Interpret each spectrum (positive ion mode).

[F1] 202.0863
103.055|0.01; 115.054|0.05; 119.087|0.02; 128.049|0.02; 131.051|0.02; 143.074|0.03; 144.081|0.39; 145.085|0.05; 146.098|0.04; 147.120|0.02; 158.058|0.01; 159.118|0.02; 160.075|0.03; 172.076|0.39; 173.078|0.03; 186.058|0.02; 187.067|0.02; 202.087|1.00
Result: The ion is C12H12NO2+. Observed at 109 s.
Annotated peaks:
202.087 C12H12NO2+ precursor
172.076 C11H10NO+
160.075 C10H10NO+
144.081 C10H10N+
115.054 C9H7+

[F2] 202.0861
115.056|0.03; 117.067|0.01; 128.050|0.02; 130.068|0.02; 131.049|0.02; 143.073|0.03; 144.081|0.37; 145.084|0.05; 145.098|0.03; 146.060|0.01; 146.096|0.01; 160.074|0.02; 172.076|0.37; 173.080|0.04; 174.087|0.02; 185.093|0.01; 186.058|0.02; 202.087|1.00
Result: The ion is C12H12NO2+. Observed at 110 s.
Annotated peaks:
202.087 C12H12NO2+ precursor
172.076 C11H10NO+
144.081 C10H10N+
131.049 C9H7O+
128.050 C9H6N+

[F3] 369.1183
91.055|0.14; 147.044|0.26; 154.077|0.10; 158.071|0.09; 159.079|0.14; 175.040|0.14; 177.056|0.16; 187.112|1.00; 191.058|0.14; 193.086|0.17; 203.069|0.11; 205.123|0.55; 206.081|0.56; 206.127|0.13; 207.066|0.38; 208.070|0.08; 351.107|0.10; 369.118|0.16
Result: The ion is C17H21O9+. Observed at 110 s.
Annotated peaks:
369.118 C17H21O9+ precursor
351.107 C17H19O8+
207.066 C11H11O4+
205.123 C13H17O2+
193.086 C11H13O3+
187.112 C13H15O+
147.044 C9H7O2+
91.055 C7H7+

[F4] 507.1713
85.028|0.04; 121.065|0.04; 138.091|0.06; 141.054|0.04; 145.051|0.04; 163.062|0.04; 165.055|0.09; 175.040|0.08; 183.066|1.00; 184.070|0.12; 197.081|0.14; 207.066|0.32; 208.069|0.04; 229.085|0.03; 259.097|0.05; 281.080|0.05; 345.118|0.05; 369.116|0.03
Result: Likely formula C21H30O14 ([M+H]+, ion C21H31O14+). Likely class: Organooxygen compounds. Observed at 112 s.
Annotated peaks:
345.118 C15H21O9+
259.097 C15H15O4+
207.066 C11H11O4+
197.081 C10H13O4+
183.066 C9H11O4+
175.040 C10H7O3+
165.055 C9H9O3+
121.065 C8H9O+
85.028 C4H5O2+

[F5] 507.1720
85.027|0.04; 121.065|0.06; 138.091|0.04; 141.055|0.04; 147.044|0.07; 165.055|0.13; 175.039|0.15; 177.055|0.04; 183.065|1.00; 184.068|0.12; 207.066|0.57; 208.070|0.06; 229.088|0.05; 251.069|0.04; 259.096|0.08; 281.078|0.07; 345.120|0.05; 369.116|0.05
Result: Likely formula C21H30O14 ([M+H]+, ion C21H31O14+). Likely class: Organooxygen compounds. Observed at 115 s.
Annotated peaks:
259.096 C15H15O4+
207.066 C11H11O4+
183.065 C9H11O4+
177.055 C10H9O3+
175.039 C10H7O3+
165.055 C9H9O3+
147.044 C9H7O2+
141.055 C7H9O3+
121.065 C8H9O+

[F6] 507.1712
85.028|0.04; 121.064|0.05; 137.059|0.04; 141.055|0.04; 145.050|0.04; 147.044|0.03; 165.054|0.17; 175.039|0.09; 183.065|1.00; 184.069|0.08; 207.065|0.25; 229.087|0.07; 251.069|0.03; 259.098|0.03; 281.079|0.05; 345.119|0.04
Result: Likely formula C21H30O14 ([M+H]+, ion C21H31O14+). Observed at 119 s.
Annotated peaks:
345.119 C15H21O9+
207.065 C11H11O4+
183.065 C9H11O4+
175.039 C10H7O3+
165.054 C9H9O3+
121.064 C8H9O+
85.028 C4H5O2+

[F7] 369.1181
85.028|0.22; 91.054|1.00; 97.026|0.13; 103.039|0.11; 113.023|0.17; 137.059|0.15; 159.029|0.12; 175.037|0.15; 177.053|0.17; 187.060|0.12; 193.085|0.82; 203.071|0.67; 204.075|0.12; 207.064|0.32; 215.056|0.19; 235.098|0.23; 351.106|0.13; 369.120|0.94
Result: The ion is C17H21O9+. Likely class: Organooxygen compounds. Observed at 119 s.
Annotated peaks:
369.120 C17H21O9+ precursor
351.106 C17H19O8+
207.064 C11H11O4+
193.085 C11H13O3+
187.060 C8H11O5+
159.029 C6H7O5+
137.059 C8H9O2+
113.023 C5H5O3+
103.039 C4H7O3+
91.054 C7H7+
85.028 C4H5O2+

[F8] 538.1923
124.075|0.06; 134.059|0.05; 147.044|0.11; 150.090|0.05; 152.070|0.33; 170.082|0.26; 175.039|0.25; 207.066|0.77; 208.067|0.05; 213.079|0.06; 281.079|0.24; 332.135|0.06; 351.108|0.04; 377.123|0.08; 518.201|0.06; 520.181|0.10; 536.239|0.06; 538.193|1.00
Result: Likely formula C25H31NO12 ([M+H]+, ion C25H32NO12+). Observed at 122 s.
Possible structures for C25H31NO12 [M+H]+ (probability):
0.18 COc1cc(C=CC(=O)OCC2OC(OCc3cnc(C)c(O)c3CO)C(O)C(O)C2O)cc(OC)c1O (in silico)
0.82 not listed
Annotated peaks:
538.193 C25H32NO12+ precursor
520.181 C25H30NO11+
377.123 C19H21O8+
351.108 C17H19O8+
332.135 C14H22NO8+
281.079 C17H13O4+
207.066 C11H11O4+
175.039 C10H7O3+
170.082 C8H12NO3+
152.070 C8H10NO2+
147.044 C9H7O2+
124.075 C7H10NO+

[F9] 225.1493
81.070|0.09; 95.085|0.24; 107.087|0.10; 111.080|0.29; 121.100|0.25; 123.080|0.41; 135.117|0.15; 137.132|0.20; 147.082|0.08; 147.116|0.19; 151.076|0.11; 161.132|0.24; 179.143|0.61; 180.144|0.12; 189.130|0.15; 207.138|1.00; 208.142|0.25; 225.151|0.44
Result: Likely formula C13H20O3 ([M+H]+, ion C13H21O3+). Observed at 132 s.
Annotated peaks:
225.151 C13H21O3+ precursor
207.138 C13H19O2+
179.143 C12H19O+
161.132 C12H17+
147.116 C11H15+
137.132 C10H17+
135.117 C10H15+
123.080 C8H11O+
121.100 C9H13+
111.080 C7H11O+
95.085 C7H11+
81.070 C6H9+

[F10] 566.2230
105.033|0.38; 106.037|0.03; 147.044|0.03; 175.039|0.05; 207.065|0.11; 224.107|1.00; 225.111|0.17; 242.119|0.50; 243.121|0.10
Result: The ion is C27H36NO12+. Observed at 139 s.
Annotated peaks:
242.119 C15H16NO2+
224.107 C15H14NO+
207.065 C11H11O4+
175.039 C10H7O3+
105.033 C7H5O+

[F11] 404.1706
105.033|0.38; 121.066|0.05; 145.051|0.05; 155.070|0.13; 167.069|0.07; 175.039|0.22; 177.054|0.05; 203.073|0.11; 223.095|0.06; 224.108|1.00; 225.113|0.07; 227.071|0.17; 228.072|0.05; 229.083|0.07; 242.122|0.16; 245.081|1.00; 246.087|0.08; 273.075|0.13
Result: Likely formula C21H25NO7 ([M+H]+, ion C21H26NO7+). Observed at 139 s.
Possible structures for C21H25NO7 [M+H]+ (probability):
0.49 O=C(NCC(OC1OC(CO)C(O)C(O)C1O)c1ccccc1)c1ccccc1
0.51 not listed
Annotated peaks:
273.075 C15H13O5+
245.081 C14H13O4+
224.108 C15H14NO+
203.073 C15H9N+•
177.054 C10H9O3+
175.039 C10H7O3+
167.069 C9H11O3+
155.070 C8H11O3+
105.033 C7H5O+

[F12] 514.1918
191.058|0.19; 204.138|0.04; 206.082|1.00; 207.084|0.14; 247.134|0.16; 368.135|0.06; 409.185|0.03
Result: Likely formula C23H31NO12 ([M+H]+, ion C23H32NO12+). Observed at 142 s.
Possible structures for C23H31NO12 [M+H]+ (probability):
0.14 COc1cc(=O)n(C)c2c(OC3OC(COC4OC(C)C(O)C(O)C4O)C(O)C(O)C3O)cccc12 (in silico)
0.86 not listed
Annotated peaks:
368.135 C17H22NO8+
247.134 C15H19O3+
206.082 C11H12NO3+
191.058 C10H9NO3+•

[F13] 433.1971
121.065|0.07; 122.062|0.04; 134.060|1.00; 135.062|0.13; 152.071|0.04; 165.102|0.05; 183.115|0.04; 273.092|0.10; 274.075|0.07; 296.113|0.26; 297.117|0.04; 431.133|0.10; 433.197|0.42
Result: Likely formula C22H28N2O7 ([M+H]+, ion C22H29N2O7+). Likely class: Benzene and substituted derivatives. Observed at 149 s.
Possible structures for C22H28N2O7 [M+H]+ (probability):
0.19 CNc1ccccc1C(=O)OCC1OC(Oc2ccc(CCN)cc2)C(O)C(O)C1O (in silico)
0.81 not listed
Annotated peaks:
433.197 C22H29N2O7+ precursor
296.113 C14H18NO6+
273.092 C19H13O2+
165.102 C9H13N2O+
134.060 C8H8NO+
121.065 C8H9O+

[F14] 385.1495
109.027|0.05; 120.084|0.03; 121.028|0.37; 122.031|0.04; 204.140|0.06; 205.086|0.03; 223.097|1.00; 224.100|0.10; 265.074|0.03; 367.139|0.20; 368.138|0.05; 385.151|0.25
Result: The ion is C18H25O9+. Observed at 149 s.
Annotated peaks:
385.151 C18H25O9+ precursor
367.139 C18H23O8+
223.097 C12H15O4+
121.028 C7H5O2+
109.027 C6H5O2+

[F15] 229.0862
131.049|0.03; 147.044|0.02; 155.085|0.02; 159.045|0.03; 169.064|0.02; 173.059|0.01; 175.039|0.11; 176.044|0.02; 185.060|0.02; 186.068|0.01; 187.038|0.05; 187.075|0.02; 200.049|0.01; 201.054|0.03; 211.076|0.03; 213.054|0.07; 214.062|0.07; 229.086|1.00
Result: The ion is C14H13O3+. Observed at 153 s.
Annotated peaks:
229.086 C14H13O3+ precursor
214.062 C13H10O3+•
213.054 C13H9O3+
211.076 C14H11O2+
201.054 C12H9O3+
187.075 C12H11O2+
187.038 C11H7O3+
186.068 C12H10O2+•
185.060 C12H9O2+
175.039 C10H7O3+
173.059 C11H9O2+
169.064 C12H9O+
155.085 C12H11+
147.044 C9H7O2+
131.049 C9H7O+

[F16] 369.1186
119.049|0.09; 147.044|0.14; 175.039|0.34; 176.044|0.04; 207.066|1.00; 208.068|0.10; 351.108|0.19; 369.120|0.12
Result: The ion is C17H21O9+. Likely class: Cinnamic acids and derivatives. Observed at 163 s.
Annotated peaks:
369.120 C17H21O9+ precursor
351.108 C17H19O8+
207.066 C11H11O4+
175.039 C10H7O3+
147.044 C9H7O2+
119.049 C8H7O+

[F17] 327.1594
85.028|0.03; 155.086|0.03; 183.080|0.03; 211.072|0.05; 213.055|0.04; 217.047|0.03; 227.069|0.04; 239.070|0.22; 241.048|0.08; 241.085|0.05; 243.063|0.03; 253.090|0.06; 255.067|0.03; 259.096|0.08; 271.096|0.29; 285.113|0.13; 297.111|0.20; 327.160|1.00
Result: Likely formula C20H22O4 ([M+H]+, ion C20H23O4+). Observed at 165 s.
Possible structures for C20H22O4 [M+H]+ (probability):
0.29 Dentatin, C=CC(C)(C)c1c2c(c(OC)c3ccc(=O)oc13)C=CC(C)(C)O2
0.17 C=CC(C)(C)c1c(OC)c2c(c3ccc(=O)oc13)OC(C)(C)C=C2
0.54 not listed
Annotated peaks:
327.160 C20H23O4+ precursor
297.111 C18H17O4+
285.113 C17H17O4+
271.096 C16H15O4+
259.096 C15H15O4+
241.085 C15H13O3+
239.070 C15H11O3+
213.055 C13H9O3+
183.080 C13H11O+
155.086 C12H11+
85.028 C4H5O2+

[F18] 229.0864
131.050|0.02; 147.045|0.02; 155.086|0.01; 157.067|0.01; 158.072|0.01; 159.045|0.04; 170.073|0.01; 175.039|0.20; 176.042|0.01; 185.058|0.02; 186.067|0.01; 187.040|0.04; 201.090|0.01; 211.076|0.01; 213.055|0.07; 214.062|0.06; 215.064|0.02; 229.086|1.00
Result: The ion is C14H13O3+. Observed at 170 s.
Annotated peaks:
229.086 C14H13O3+ precursor
214.062 C13H10O3+•
213.055 C13H9O3+
211.076 C14H11O2+
201.090 C13H13O2+
175.039 C10H7O3+
155.086 C12H11+
147.045 C9H7O2+
131.050 C9H7O+

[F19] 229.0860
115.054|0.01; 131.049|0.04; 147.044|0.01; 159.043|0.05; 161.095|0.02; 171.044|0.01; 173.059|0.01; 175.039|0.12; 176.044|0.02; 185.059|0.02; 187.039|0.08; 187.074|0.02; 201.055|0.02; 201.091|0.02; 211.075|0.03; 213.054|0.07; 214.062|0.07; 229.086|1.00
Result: The ion is C14H13O3+. Observed at 188 s.
Annotated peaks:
229.086 C14H13O3+ precursor
214.062 C13H10O3+•
213.054 C13H9O3+
211.075 C14H11O2+
201.091 C13H13O2+
201.055 C12H9O3+
187.039 C11H7O3+
185.059 C12H9O2+
175.039 C10H7O3+
173.059 C11H9O2+
171.044 C11H7O2+
159.043 C10H7O2+
147.044 C9H7O2+
131.049 C9H7O+
115.054 C9H7+

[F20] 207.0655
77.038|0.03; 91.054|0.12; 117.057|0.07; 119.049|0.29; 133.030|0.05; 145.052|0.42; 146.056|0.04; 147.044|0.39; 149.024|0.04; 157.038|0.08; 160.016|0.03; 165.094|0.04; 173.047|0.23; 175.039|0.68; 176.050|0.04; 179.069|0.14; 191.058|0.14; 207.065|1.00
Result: The ion is C11H11O4+. Observed at 191 s.
Annotated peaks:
207.065 C11H11O4+ precursor
179.069 C10H11O3+
175.039 C10H7O3+
149.024 C8H5O3+
147.044 C9H7O2+
119.049 C8H7O+
91.054 C7H7+
77.038 C6H5+

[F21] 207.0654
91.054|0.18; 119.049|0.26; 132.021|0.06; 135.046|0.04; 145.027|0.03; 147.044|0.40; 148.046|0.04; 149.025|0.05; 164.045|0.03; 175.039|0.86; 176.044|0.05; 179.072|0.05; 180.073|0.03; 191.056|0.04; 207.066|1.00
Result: The ion is C11H11O4+. Likely class: Cinnamic acids and derivatives. May be an in-source fragment. Observed at 193 s.
Annotated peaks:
207.066 C11H11O4+ precursor
175.039 C10H7O3+
147.044 C9H7O2+
119.049 C8H7O+
91.054 C7H7+

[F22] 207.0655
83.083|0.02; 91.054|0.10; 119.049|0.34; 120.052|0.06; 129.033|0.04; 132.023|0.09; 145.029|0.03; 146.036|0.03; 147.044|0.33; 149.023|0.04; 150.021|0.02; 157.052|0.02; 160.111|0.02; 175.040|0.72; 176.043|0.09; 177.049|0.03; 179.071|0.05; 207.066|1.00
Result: The ion is C11H11O4+. May be an in-source fragment. Observed at 194 s.
Annotated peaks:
207.066 C11H11O4+ precursor
175.040 C10H7O3+
149.023 C8H5O3+
147.044 C9H7O2+
129.033 C9H5O+
119.049 C8H7O+
91.054 C7H7+

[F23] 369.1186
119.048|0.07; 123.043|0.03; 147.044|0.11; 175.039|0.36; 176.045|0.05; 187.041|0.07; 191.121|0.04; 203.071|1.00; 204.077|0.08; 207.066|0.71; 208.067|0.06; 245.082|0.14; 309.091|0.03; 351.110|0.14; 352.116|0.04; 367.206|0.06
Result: The ion is C17H21O9+. Observed at 196 s.
Annotated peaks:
207.066 C11H11O4+
203.071 C12H11O3+
175.039 C10H7O3+
147.044 C9H7O2+
119.048 C8H7O+

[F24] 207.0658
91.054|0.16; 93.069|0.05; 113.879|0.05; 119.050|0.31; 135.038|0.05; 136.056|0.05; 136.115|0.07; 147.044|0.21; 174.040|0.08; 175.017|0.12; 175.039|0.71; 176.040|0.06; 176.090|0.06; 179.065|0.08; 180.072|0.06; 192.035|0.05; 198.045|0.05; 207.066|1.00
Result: The ion is C11H11O4+. May be an in-source fragment. Observed at 196 s.
Annotated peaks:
207.066 C11H11O4+ precursor
175.039 C10H7O3+
147.044 C9H7O2+
119.050 C8H7O+
93.069 C7H9+
91.054 C7H7+

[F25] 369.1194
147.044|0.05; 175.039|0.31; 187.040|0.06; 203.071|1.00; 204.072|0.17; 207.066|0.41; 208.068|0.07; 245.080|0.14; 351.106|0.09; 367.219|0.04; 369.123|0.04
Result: The ion is C17H21O9+. Observed at 197 s.
Annotated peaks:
351.106 C17H19O8+
245.080 C14H13O4+
203.071 C12H11O3+
187.040 C11H7O3+
175.039 C10H7O3+
147.044 C9H7O2+

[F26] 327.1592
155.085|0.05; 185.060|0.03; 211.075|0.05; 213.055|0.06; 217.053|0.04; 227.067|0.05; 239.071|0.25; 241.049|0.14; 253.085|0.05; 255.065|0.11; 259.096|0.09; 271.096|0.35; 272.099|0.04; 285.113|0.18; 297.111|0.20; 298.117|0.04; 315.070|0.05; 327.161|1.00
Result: Likely formula C20H22O4 ([M+H]+, ion C20H23O4+). Observed at 199 s.
Possible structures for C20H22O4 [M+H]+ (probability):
0.29 Dentatin, C=CC(C)(C)c1c2c(c(OC)c3ccc(=O)oc13)C=CC(C)(C)O2
0.17 C=CC(C)(C)c1c(OC)c2c(c3ccc(=O)oc13)OC(C)(C)C=C2
0.54 not listed
Annotated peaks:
327.161 C20H23O4+ precursor
297.111 C18H17O4+
285.113 C17H17O4+
271.096 C16H15O4+
259.096 C15H15O4+
255.065 C15H11O4+
253.085 C16H13O3+
241.049 C14H9O4+
239.071 C15H11O3+
213.055 C13H9O3+
211.075 C14H11O2+
185.060 C12H9O2+
155.085 C12H11+

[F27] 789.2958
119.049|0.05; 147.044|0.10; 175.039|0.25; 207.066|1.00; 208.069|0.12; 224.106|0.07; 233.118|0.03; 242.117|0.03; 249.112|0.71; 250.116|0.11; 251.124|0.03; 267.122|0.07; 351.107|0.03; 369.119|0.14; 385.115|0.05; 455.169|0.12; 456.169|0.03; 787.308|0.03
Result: Likely formula C39H48O17 ([M+H]+, ion C39H49O17+). Likely class: Lignan glycosides. Observed at 205 s.
Possible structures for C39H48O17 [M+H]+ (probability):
0.48 COc1cc(C=CC(=O)OCC2OC(OCC3C(CO)Cc4cc(OC)c(O)c(OC)c4C3c3cc(OC)c(O)c(OC)c3)C(O)C(O)C2O)cc(OC)c1O
0.06 COc1cc(C=CC(=O)OCC2OC(OCC3C(Cc4cc(OC)c(O)c(OC)c4)COC3c3cc(OC)c(O)c(OC)c3)C(O)C(O)C2O)cc(OC)c1O
0.06 COc1cc(C=CC(=O)OCC2OC(OCC3C(OC)Cc4cc(OC)c(O)c(OC)c4C3c3cc(OC)c(O)c(OC)c3)C(O)C(O)C2O)cc(OC)c1O
0.40 not listed
Annotated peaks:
455.169 C25H27O8+
369.119 C17H21O9+
267.122 C14H19O5+
249.112 C14H17O4+
207.066 C11H11O4+
175.039 C10H7O3+
147.044 C9H7O2+
119.049 C8H7O+

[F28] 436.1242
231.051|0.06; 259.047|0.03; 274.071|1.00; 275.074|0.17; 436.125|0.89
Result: Likely formula C20H21NO10 ([M+H]+, ion C20H22NO10+). Observed at 208 s.
Annotated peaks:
436.125 C20H22NO10+ precursor
274.071 C14H12NO5+

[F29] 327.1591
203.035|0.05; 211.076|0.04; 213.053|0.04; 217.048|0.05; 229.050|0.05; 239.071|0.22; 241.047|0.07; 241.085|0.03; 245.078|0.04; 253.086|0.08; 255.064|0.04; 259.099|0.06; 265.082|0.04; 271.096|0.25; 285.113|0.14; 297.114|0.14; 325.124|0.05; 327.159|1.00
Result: Likely formula C20H22O4 ([M+H]+, ion C20H23O4+). Observed at 211 s.
Possible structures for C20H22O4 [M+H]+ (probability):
0.29 Dentatin, C=CC(C)(C)c1c2c(c(OC)c3ccc(=O)oc13)C=CC(C)(C)O2
0.17 C=CC(C)(C)c1c(OC)c2c(c3ccc(=O)oc13)OC(C)(C)C=C2
0.54 not listed
Annotated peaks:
327.159 C20H23O4+ precursor
285.113 C17H17O4+
271.096 C16H15O4+
255.064 C15H11O4+
253.086 C16H13O3+
241.085 C15H13O3+
239.071 C15H11O3+
229.050 C13H9O4+
213.053 C13H9O3+
211.076 C14H11O2+

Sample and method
Source: Citrus sinensis
Acquired on: maXis 4G
Preparation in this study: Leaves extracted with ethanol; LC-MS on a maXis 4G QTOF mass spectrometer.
Method: maXis 4G LC-MS
Material: leaf
Extract: ethanol
Project: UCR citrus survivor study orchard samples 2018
